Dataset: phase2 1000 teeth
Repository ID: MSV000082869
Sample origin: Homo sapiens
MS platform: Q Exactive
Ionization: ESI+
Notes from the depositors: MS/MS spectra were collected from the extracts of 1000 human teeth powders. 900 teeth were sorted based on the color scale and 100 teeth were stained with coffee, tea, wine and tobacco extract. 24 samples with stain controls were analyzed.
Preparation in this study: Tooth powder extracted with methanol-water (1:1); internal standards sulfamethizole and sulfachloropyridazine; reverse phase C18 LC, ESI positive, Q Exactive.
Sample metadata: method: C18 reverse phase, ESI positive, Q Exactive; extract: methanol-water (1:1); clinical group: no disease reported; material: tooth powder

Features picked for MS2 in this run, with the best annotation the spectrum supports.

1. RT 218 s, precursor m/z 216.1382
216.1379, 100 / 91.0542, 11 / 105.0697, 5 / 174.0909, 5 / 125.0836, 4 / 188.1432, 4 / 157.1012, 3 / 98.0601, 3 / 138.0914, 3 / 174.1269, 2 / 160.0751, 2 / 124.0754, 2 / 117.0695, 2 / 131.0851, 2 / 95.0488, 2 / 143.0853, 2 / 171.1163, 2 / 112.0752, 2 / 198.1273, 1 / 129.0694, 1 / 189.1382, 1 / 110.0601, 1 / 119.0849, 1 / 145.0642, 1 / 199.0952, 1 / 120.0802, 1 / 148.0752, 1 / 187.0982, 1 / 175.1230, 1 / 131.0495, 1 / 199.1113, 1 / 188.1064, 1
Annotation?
Likely formula C14H17NO ([M+H]+, ion C14H18NO+). (p = 0.81).
Assigned peaks: 216.1379: precursor; 199.1113: C14H15O+ loss of NH3; 198.1273: C14H16N+ loss of H2O; 188.1432: C13H18N+ loss of CO; 188.1064: C12H14NO+ loss of C2H4; 174.1269: C12H16N+ loss of C2H2O; 174.0909: C11H12NO+ loss of C3H6; 171.1163: C13H15+ loss of CH3NO; 160.0751: C10H10NO+ loss of C4H8; 157.1012: C12H13+ loss of C2H5NO; 148.0752: C9H10NO+ loss of C5H8; 145.0642: C10H9O+ loss of C4H9N; 143.0853: C11H11+ loss of C3H7NO; 138.0914: C8H12NO+ loss of C6H6; 131.0851: C10H11+ loss of C4H7NO; 131.0495: C9H7O+ loss of C5H11N; 129.0694: C10H9+ loss of C4H9NO; 124.0754: C7H10NO+ loss of C7H8; 120.0802: C8H10N+ loss of C6H8O; 119.0849: C9H11+ loss of C5H7NO; 117.0695: C9H9+ loss of C5H9NO; 112.0752: C6H10NO+; 110.0601: C6H8NO+; 105.0697: C8H9+; 98.0601: C5H8NO+; 95.0488: C6H7O+; 91.0542: C7H7+

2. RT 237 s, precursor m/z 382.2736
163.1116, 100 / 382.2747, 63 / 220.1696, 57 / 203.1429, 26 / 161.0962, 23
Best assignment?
Ion formula C25H36NO2+; adduct and structure open. (p = 0.99).
Assigned peaks: 382.2747: precursor; 220.1696: C14H22NO+; 203.1429: C14H19O+; 163.1116: C11H15O+; 161.0962: C11H13O+

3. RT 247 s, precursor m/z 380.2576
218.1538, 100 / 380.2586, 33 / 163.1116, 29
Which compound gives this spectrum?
Ion formula C25H34NO2+; adduct and structure open. (p = 0.99).
Candidates for C25H33NO2 [M+H]+, with the chance of each: CC=CCC(=CC=C(C)Oc1ccc2c(c1)CCN(C1CCC1)CC2)C(C)=O, p=0.28; COc1cccc(C2C(C(C)(O)c3ccc(C(C)C)cc3)C3CCN2CC3)c1, p=0.07; none of these, p=0.65
Assigned peaks: 380.2586: precursor; 218.1538: C14H20NO+; 163.1116: C11H15O+

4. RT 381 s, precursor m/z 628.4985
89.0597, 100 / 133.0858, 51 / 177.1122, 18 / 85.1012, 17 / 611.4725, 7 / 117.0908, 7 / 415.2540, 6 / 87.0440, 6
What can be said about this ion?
Level 3: related to the [M+NH4]+ ion of Polidocanol, CCCCCCCCCCCCOCCOCCOCCOCCOCCOCCOCCOCCOCCO, with +C2H4 (+28.0313 Da). That gives C32H66O10 ([M+NH4]+). Suggests C2H4 more (chain two carbons longer, or two methyls). The scaffold is a hypothesis.
Assigned peaks: 611.4725: C32H67O10+ loss of NH3; 415.2540: C18H39O10+; 177.1122: C8H17O4+; 133.0858: C6H13O3+; 117.0908: C6H13O2+; 89.0597: C4H9O2+; 87.0440: C4H7O2+; 85.1012: C6H13+

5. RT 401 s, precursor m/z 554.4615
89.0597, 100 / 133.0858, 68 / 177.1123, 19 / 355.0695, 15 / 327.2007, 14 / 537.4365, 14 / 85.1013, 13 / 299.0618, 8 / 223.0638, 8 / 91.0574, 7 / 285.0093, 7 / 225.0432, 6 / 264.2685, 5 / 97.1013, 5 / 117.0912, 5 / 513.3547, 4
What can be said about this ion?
Likely formula C29H60O8 ([M+NH4]+, ion C29H64NO8+). Class: Organooxygen compounds. (p = 0.96).
Candidates for C29H60O8 [M+NH4]+, with the chance of each: CCCCCCCCCCCCCCCOCCOCCOCCOCCOCCOCCOCCO, p=0.48; none of these, p=0.52
Assigned peaks: 537.4365: C29H61O8+ loss of NH3; 327.2007: C14H31O8+; 264.2685: C18H34N+; 117.0912: C6H13O2+; 97.1013: C7H13+; 85.1013: C6H13+

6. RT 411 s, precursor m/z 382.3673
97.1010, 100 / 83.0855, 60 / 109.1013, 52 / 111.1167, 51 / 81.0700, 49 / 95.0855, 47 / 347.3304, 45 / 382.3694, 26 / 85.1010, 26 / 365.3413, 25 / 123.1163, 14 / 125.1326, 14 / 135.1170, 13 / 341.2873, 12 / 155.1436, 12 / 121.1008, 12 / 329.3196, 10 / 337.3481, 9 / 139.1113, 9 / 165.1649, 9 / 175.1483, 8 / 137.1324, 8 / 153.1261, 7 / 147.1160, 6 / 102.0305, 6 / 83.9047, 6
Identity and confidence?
Ion formula C24H48NO2+; adduct and structure open. (p = 0.98).
Assigned peaks: 382.3694: precursor; 365.3413: C24H45O2+ loss of NH3; 347.3304: C24H43O+ loss of H2O + NH3; 329.3196: C24H41+ loss of 2 H2O + NH3; 175.1483: C13H19+; 155.1436: C10H19O+; 147.1160: C11H15+; 139.1113: C9H15O+; 137.1324: C10H17+; 135.1170: C10H15+; 125.1326: C9H17+; 123.1163: C9H15+; 121.1008: C9H13+; 111.1167: C8H15+; 109.1013: C8H13+; 97.1010: C7H13+; 95.0855: C7H11+; 85.1010: C6H13+; 83.0855: C6H11+; 81.0700: C6H9+

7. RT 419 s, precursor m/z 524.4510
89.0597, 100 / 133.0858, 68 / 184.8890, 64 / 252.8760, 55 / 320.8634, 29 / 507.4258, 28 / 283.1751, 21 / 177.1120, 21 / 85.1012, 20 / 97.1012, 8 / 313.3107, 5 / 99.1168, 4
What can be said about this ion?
Likely formula C28H58O7 ([M+NH4]+, ion C28H62NO7+). Class: Organooxygen compounds. (p = 0.99).
Candidates for C28H58O7 [M+NH4]+, with the chance of each: CCCCCCCCCCCCCCCCOCCOCCOCCOCCOCCOCCO, p=0.49; none of these, p=0.51
Assigned peaks: 507.4258: C28H59O7+ loss of NH3; 283.1751: C12H27O7+; 99.1168: C7H15+; 97.1012: C7H13+; 85.1012: C6H13+

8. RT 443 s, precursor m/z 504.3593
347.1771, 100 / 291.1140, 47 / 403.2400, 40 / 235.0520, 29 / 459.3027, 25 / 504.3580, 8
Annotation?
Ion formula C30H51NO3P+; adduct and structure open. Another ion of the same compound would help confirm this. (p = 0.93).
Assigned peaks: 504.3580: precursor; 459.3027: C28H44O3P+ loss of C2H7N; 403.2400: C24H36O3P+; 347.1771: C20H28O3P+; 291.1140: C16H20O3P+; 235.0520: C12H12O3P+
